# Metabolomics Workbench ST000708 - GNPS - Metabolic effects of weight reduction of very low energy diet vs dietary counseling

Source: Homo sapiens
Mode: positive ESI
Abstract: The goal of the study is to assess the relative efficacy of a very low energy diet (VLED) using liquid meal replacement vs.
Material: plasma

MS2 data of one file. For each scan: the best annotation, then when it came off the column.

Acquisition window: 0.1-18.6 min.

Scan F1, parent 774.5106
msms = {765.5743: 126, 633.5145: 441, 579.5402: 820, 194.9948: 444, 184.0725: (999, "C5H15NO4P+")}
Scan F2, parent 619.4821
msms = {619.4814: (999, "C33H68N2O6P+ precursor"), 184.0734: (375, "C5H15NO4P+")}
Scan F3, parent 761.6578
msms = {759.1625: 155, 185.0750: 415, 184.0726: (999, "C5H15NO4P+"), 124.9993: (88, "C2H6O4P+")}
Scan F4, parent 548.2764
msms = {548.2734: (999, "C27H44NNaO7P+ precursor"), 505.2300: (638, "C25H39NaO7P+ (C2H5N lost)"), 502.3425: 37, 488.2824: 26, 487.2140: 156, 407.2601: (65, "C23H38NO3P+•"), 184.0719: 289}
Scan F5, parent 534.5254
msms = {534.5258: (999, "C35H68NO2+ precursor"), 516.5166: 101, 504.5128: (29, "C34H66NO+ (CH2O lost)"), 282.2793: (102, "C18H36NO+"), 264.2691: (704, "C18H34N+"), 252.2689: (64, "C17H34N+")}
Scan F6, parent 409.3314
msms = {409.3296: (999, "C25H45O4+ precursor"), 391.3224: (73, "C25H43O3+ (H2O lost)"), 373.3101: (63, "C25H41O2+ (2 H2O lost)"), 335.2636: 37, 321.2416: (63, "C20H33O3+ (C5H12O lost)"), 307.2449: 35, 307.2231: 60, 303.2358: 35, 293.2105: (66, "C18H29O3+"), 279.2024: 52, 265.1816: 73, 261.1816: 39, 251.1637: (79, "C15H23O3+"), 247.1808: 51, 233.1560: 42, 219.1346: 37, 205.1224: (49, "C13H17O2+"), 193.1216: (31, "C12H17O2+"), 191.1057: (78, "C12H15O2+"), 187.1136: 38, 179.1057: (64, "C11H15O2+"), 177.1013: 49, 177.0901: (73, "C11H13O2+"), 165.0905: (189, "C10H13O2+"), 151.0747: (108, "C9H11O2+"), 85.1046: 45, 71.0877: 61, 57.0722: 34}
Scan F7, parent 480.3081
msms = {480.3102: (999, "C23H47NO7P+ precursor"), 462.2966: (134, "C23H45NO6P+ (H2O lost)"), 339.2897: (859, "C21H39O3+")}
Scan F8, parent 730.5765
msms = {730.5707: (999, "C41H81NO7P+ precursor"), 589.5563: (92, "C39H73O3+"), 462.2899: 26, 392.2907: (224, "C20H43NO4P+"), 367.3201: (15, "C23H43O3+"), 339.2896: (355, "C21H39O3+"), 311.2675: 24, 307.2983: (18, "C21H39O+"), 294.3155: (29, "C20H40N+"), 184.0717: 20}
Scan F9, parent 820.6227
msms = {820.6246: (999, "C48H87NO7P+ precursor"), 762.6021: 307, 184.0731: (164, "C5H15NO4P+")}
Scan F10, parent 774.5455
msms = {772.0832: 54, 756.5328: (50, "C45H75NO6P+ (H2O lost)"), 633.5259: (264, "C43H69O3+"), 508.2774: 66, 390.2771: 508, 385.2744: (999, "C25H37O3+"), 186.0777: 51, 185.0761: 170, 184.0723: (662, "C5H15NO4P+")}
Scan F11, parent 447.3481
msms = {447.3457: (999, "C28H47O4+ precursor"), 429.3544: 58, 429.3373: (196, "C28H45O3+ (H2O lost)"), 412.3398: 10, 412.3154: 20, 411.3250: (147, "C28H43O2+ (2 H2O lost)"), 411.3043: 90, 401.3452: 49, 393.3160: (59, "C28H41O+ (3 H2O lost)"), 387.3414: 49, 387.3192: 19, 385.4243: 19, 327.1825: 18, 319.2946: 9, 301.2616: 9, 267.1785: 24, 267.1605: 122, 263.1873: 32, 249.1821: 39, 245.2231: 15, 245.1889: (23, "C17H25O+"), 241.2060: 15, 219.1686: 15, 161.1296: 31, 149.0232: (94, "C8H5O3+"), 145.1004: (12, "C11H13+"), 81.0730: 18}
Scan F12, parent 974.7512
msms = {974.7487: (999, "C54H104NO13+ precursor"), 956.7393: 685, 794.6860: (28, "C48H92NO7+"), 650.6478: 111, 632.6315: (688, "C42H82NO2+"), 614.6274: 95, 264.2674: (109, "C18H34N+")}
Scan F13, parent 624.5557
msms = {624.5572: (526, "C38H74NO5+ precursor"), 607.5431: 55, 589.5203: (999, "C38H69O4+ (H2O + NH3 lost)"), 339.2884: (375, "C21H39O3+"), 337.2728: (111, "C21H37O3+"), 327.2898: (145, "C20H39O3+"), 325.2737: (365, "C20H37O3+")}
Scan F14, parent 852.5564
msms = {835.5370: 171, 834.6001: 483, 834.5621: 67, 575.5073: (999, "C40H65NO+•"), 184.0741: (134, "C5H15NO4P+")}
Scan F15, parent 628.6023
msms = {628.6053: (999, "C42H78NO2+ precursor"), 626.6221: 15, 610.5954: 79, 598.5947: (23, "C41H76NO+ (CH2O lost)"), 593.5524: 24, 439.3766: 10, 411.3457: 19, 282.2791: (26, "C18H36NO+"), 280.2645: (26, "C18H34NO+"), 264.2691: (152, "C18H34N+"), 262.2517: (218, "C18H32N+"), 252.2684: (12, "C17H34N+"), 250.2547: 18}
Scan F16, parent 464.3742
msms = {464.3736: (695, "C28H50NO4+ precursor"), 447.3476: (999, "C28H47O4+ (NH3 lost)"), 447.1180: 71, 429.3380: (288, "C28H45O3+ (H2O + NH3 lost)"), 411.3246: (272, "C28H43O2+ (2 H2O + NH3 lost)"), 401.3544: 50, 401.3390: 57, 393.3133: (57, "C28H41O+ (H9NO3 lost)"), 343.0133: 55, 335.2124: 48, 223.1687: (753, "C14H23O2+"), 205.1578: (163, "C14H21O+"), 187.1472: (71, "C14H19+"), 167.1039: 66, 163.1476: (168, "C12H19+"), 153.0904: (52, "C9H13O2+"), 149.0954: (87, "C10H13O+"), 135.0795: (45, "C9H11O+"), 131.0859: (62, "C10H11+"), 121.1010: (65, "C9H13+")}
Scan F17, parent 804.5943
msms = {804.6052: 999, 787.6891: 9, 786.5742: 8, 751.4711: 8, 746.5962: 8, 745.4833: 12, 663.5811: (13, "C42H80O3P+"), 663.5586: 19, 621.5057: 8, 621.4818: 14, 508.2972: 6, 420.3246: 108, 414.2798: (12, "C29H36NO+"), 385.2739: (150, "C25H37O3+"), 335.3303: (8, "C23H43O+"), 322.3445: 9, 237.0854: 8, 185.0792: 17, 184.0730: (71, "C5H15NO4P+")}
Scan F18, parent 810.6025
msms = {810.6014: (999, "C46H85NO8P+ precursor"), 808.0193: 37, 524.3718: (11, "C26H55NO7P+"), 184.0732: (212, "C5H15NO4P+"), 125.0000: (17, "C2H6O4P+")}
Scan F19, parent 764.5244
msms = {623.5026: (999, "C41H67O4+"), 184.0736: (253, "C5H15NO4P+")}
Scan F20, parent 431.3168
msms = {431.3154: (999, "C27H43O4+ precursor"), 413.3397: 18, 413.3053: (156, "C27H41O3+ (H2O lost)"), 395.3327: 45, 395.2938: (256, "C27H39O2+ (2 H2O lost)"), 395.2312: 50, 377.2955: 25, 377.2781: 44, 371.2060: 15, 371.1827: 15, 367.3096: 62, 311.2070: 26, 311.1781: 13, 297.2193: 21, 293.1821: 17, 269.1988: 31, 253.1797: (17, "C15H25O3+"), 237.1847: (21, "C15H25O2+"), 209.1303: 13, 199.1474: (23, "C15H19+"), 177.1313: 57, 175.1168: 25, 147.1137: 13, 135.1121: 15, 133.0671: 18, 121.0644: (28, "C8H9O+"), 119.0863: (18, "C9H11+"), 97.0687: 24}
Scan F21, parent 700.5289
msms = {700.5316: (999, "C39H75NO7P+ precursor"), 559.5098: (124, "C37H67O3+"), 460.2868: 34, 364.2614: 312, 337.2744: (590, "C21H37O3+"), 279.2683: (24, "C19H35O+")}

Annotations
F1 (774.5106): [M+H]+ of PC 36:8, C44H72NO8P (rule-based lipid annotation). Retention 6.3 min.
F2 (619.4821): Level 3: SM 28:1;O2 | C33H67N2O6P | [M+H]+. Retention 3.6 min.
F3 (761.6578): sphingomyelin; SM 38:0;O2; C43H89N2O6P; [M+H]+. Retention 6.8 min.
F4 (548.2764): Composition C27H44NNaO7P+; not identified further. This ion alone may not settle the call. Retention 1.3 min.
F5 (534.5254): Lipid: Cer 18:1;O2/17:0 (C35H69NO3, [M+H-H2O]+). Retention 7.1 min.
F6 (409.3314): Best ion formula, uncertain: C25H45O4+. Retention 1.9 min.
F7 (480.3081): [M+H]+ of LPE 18:1, C23H46NO7P (rule-based lipid annotation). Double-bond position and branching are not determined. Retention 1.7 min.
F8 (730.5765): Composition C41H81NO7P+; not identified further. Class: Glycerophospholipids. Retention 7.7 min.
F9 (820.6227): Lipid: PC O-40:6 (C48H86NO7P, [M+H]+). Only the total of carbons and double bonds is known. Retention 7.3 min.
F10 (774.5455): Composition C45H77NO7P+; not identified further. Class: Glycerophospholipids. Retention 6.7 min.
F11 (447.3481): Composition C28H47O4+; not identified further. Retention 1.5 min.
Possible structures for C28H46O4 [M+H]+ (probability): Ganocalidophin C, CC(CCC(C)C(C)(C)O)C1CCC2(O)C3=CC(=O)C4CC(O)CCC4(C)C3CCC12C: 16%; 3,5,9-Trihydroxyergost-7-en-6-one, CC(C)C(C)CCC(C)C1CCC2C3=CC(=O)C4(O)CC(O)CCC4(C)C3(O)CCC21C: 6%; CC(C)C(CO)CCC(C)C1CCC2C3=CC(O)C4CC(O)CCC4(C)C3C(=O)CC21C: 3%; none of these: 75%
F12 (974.7512): Lipid Hex2Cer 18:1;O2/24:0 (C54H103NO13, [M+H]+), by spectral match. Double-bond positions are not determined. Belongs to dihexosylceramide. Retention 8.1 min.
F13 (624.5557): Level 3: DG 35:2 | C38H70O5 | [M+NH4]+. Retention 7.8 min.
F14 (852.5564): Formula only (level 4): ion C43H83NO13P+; adduct uncertain. Retention 5.2 min.
F15 (628.6023): Level 3: Cer 42:3;O2 | C42H79NO3 | [M+H-H2O]+. Retention 8.1 min.
F16 (464.3742): Best ion formula, uncertain: C28H50NO4+. Retention 1.5 min.
F17 (804.5943): Composition C47H83NO7P+; not identified further. Retention 7.8 min.
F18 (810.6025): PC 38:4, C46H84NO8P, [M+H]+; phosphatidylcholine by its class-specific fragments. Retention 6.9 min.
F19 (764.5244): Composition C43H75NO8P+; not identified further. Class: Glycerophospholipids. Retention 6.1 min.
F20 (431.3168): Composition C27H43O4+; not identified further. Retention 0.7 min.
F21 (700.5289): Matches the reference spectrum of PE O-34:3: C39H74NO7P, ion [M+H]+. Only the total of carbons and double bonds is known. Retention 6.7 min.
